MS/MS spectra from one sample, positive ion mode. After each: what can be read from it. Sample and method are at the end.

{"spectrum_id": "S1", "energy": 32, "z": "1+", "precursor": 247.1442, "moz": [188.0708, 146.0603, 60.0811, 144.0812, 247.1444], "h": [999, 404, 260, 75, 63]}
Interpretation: [M+H]+ of Hypaphorine (C14H18N2O2); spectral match. C[N+](C)(C)C(Cc1c[nH]c2ccccc12)C(=O)[O-]. Class: Organic acids and derivatives > Carboxylic acids and derivatives. Retention 4.8 min.
Peak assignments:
  247.1444 precursor
  188.0708 C11H10NO2+
  146.0603 C9H8NO+
  144.0812 C10H10N+
  60.0811 C3H10N+ protonated trimethylamine

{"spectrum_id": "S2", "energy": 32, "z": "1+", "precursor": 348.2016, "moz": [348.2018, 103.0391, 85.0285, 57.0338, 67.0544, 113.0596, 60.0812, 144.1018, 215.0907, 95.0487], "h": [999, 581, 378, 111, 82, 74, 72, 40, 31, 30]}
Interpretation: Composition C16H30NO7+; not identified further. Confidence 0.98. Retention 4.7 min.
Peak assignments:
  348.2018 precursor
  215.0907 C10H15O5+
  144.1018 C7H14NO2+
  113.0596 C6H9O2+
  103.0391 C4H7O3+
  95.0487 C6H7O+
  85.0285 C4H5O2+
  67.0544 C5H7+
  60.0812 C3H10N+
  57.0338 C3H5O+

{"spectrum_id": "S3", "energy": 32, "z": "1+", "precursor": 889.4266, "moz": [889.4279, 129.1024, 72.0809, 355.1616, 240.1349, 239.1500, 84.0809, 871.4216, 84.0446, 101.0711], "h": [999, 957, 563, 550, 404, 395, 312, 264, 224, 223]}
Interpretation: C36H61N10O16+; most likely C36H60N10O16 as [M+H]+. No structure assigned. Class: Carboxylic acids and derivatives. Confidence 0.98. Retention 4.7 min.
Peak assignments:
  889.4279 precursor
  240.1349 C11H18N3O3+
  129.1024 C6H13N2O+
  101.0711 C4H9N2O+
  84.0809 C5H10N+
  84.0446 C4H6NO+
  72.0809 C4H10N+

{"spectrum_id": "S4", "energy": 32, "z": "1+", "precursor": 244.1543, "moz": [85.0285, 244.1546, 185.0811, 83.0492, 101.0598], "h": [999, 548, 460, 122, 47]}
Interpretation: Lipid CAR 5:1 (C12H22NO4, [M]+), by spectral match. Class: acylcarnitine. Retention 4.7 min.
Peak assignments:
  244.1546 precursor
  185.0811 C9H13O4+
  101.0598 C5H9O2+
  85.0285 C4H5O2+
  83.0492 C5H7O+

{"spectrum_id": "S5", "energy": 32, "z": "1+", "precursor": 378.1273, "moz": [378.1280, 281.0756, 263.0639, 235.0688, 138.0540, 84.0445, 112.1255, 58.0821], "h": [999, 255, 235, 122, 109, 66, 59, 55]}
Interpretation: C15H21N3NaO7+; most likely C15H21N3O7 as [M+Na]+. No structure assigned. Confidence 0.96. Retention 4.6 min.
Chance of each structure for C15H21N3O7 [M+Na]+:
  O=C(O)CCC(NC(=O)C1CCC(=O)N1)C(=O)N1CCCC1C(=O)O (in silico), p=0.20
  other, p=0.80
Peak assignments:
  378.1280 precursor
  281.0756 C10H14N2NaO6+
  263.0639 C10H12N2NaO5+
  235.0688 C9H12N2NaO4+
  84.0445 C4H6NO+

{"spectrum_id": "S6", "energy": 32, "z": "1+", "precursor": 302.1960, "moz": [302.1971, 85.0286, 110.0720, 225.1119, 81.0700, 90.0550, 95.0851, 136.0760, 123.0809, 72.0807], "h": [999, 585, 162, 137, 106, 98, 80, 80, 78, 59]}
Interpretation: acylcarnitine; CAR 8:1;O; C15H27NO5; [M+H]+. Retention 4.8 min.
Peak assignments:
  302.1971 precursor
  225.1119 C12H17O4+
  136.0760 C8H10NO+
  123.0809 C8H11O+
  95.0851 C7H11+
  90.0550 C3H8NO2+
  85.0286 C4H5O2+
  81.0700 C6H9+
  72.0807 C4H10N+

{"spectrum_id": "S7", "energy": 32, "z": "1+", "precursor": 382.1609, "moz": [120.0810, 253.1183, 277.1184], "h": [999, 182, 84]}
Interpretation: C17H24N3O7+; most likely C17H23N3O7 as [M+H]+. No structure assigned. Class: Carboxylic acids and derivatives. Confidence 0.99. Retention 4.8 min.
Chance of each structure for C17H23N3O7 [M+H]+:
  NC(CCC(=O)NC(Cc1ccccc1)C(=O)NC(CO)C(=O)O)C(=O)O (in silico), p=0.22
  other, p=0.78
Peak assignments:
  277.1184 C14H17N2O4+
  253.1183 C12H17N2O4+
  120.0810 C8H10N+

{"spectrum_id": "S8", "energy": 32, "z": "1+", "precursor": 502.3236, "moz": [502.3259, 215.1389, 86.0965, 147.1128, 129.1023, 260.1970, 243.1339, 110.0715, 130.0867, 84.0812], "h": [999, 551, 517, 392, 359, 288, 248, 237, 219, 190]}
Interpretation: C23H44N5O7+; most likely C23H43N5O7 as [M+H]+. No structure assigned. Class: Polypeptides. Confidence 0.98. Retention 4.8 min.
Peak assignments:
  502.3259 precursor
  260.1970 C12H26N3O3+
  243.1339 C11H19N2O4+
  215.1389 C10H19N2O3+
  147.1128 C6H15N2O2+
  130.0867 C6H12NO2+
  129.1023 C6H13N2O+
  110.0715 C5H8N3+
  86.0965 C5H12N+
  84.0812 C5H10N+

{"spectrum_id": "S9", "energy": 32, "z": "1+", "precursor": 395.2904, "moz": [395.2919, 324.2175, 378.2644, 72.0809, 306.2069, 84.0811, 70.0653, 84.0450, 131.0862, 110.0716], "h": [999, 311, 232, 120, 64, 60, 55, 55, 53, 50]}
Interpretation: Best ion formula, uncertain: C22H39N2O4+. Confidence 0.76. Retention 4.7 min.
Peak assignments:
  395.2919 precursor
  378.2644 C22H36NO4+
  324.2175 C18H30NO4+
  306.2069 C18H28NO3+
  131.0862 C10H11+
  84.0811 C5H10N+
  84.0450 C4H6NO+
  72.0809 C4H10N+
  70.0653 C4H8N+

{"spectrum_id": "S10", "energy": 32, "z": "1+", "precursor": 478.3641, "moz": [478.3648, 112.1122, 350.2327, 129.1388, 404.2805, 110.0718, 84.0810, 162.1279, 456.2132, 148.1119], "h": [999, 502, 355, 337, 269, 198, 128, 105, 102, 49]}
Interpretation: Best ion formula, uncertain: C27H48N3O4+. Confidence 0.51. Retention 4.8 min.
Peak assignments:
  478.3648 precursor
  404.2805 C24H38NO4+
  350.2327 C20H32NO4+
  162.1279 C11H16N+
  148.1119 C10H14N+
  129.1388 C7H17N2+
  112.1122 C7H14N+
  110.0718 C5H8N3+
  84.0810 C5H10N+

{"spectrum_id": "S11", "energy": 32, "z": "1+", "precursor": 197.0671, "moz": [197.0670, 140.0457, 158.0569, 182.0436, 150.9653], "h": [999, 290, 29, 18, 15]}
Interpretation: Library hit: 1,7-dimethyluric acid; C7H8N4O3; [M+H]+; Cn1c(=O)[nH]c2[nH]c(=O)n(C)c2c1=O. Compound class: Organoheterocyclic compounds > Imidazopyrimidines. Retention 4.8 min.
Peak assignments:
  197.0670 precursor
  158.0569 C5H8N3O3+
  140.0457 C5H6N3O2+

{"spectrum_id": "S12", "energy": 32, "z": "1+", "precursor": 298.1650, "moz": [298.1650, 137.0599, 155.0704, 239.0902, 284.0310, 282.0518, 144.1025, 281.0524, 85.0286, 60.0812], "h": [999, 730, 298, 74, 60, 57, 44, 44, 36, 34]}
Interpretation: Composition C15H24NO5+; not identified further. Confidence 0.99. Retention 4.6 min.
Peak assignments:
  298.1650 precursor
  155.0704 C8H11O3+
  144.1025 C7H14NO2+
  137.0599 C8H9O2+
  85.0286 C4H5O2+
  60.0812 C3H10N+

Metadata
Sample origin: Homo sapiens
Instrument: Thermo Q Exactive HF-X Orbitrap
This injection: material: seminal plasma; clinical group: low semen quality; birth outcome: Live birth; seminal quality: LSQ; chromatography: Reversed phase; Acquity UPLC HSS T3 C18 (100 x 2.1mm, 1.8um)
Study: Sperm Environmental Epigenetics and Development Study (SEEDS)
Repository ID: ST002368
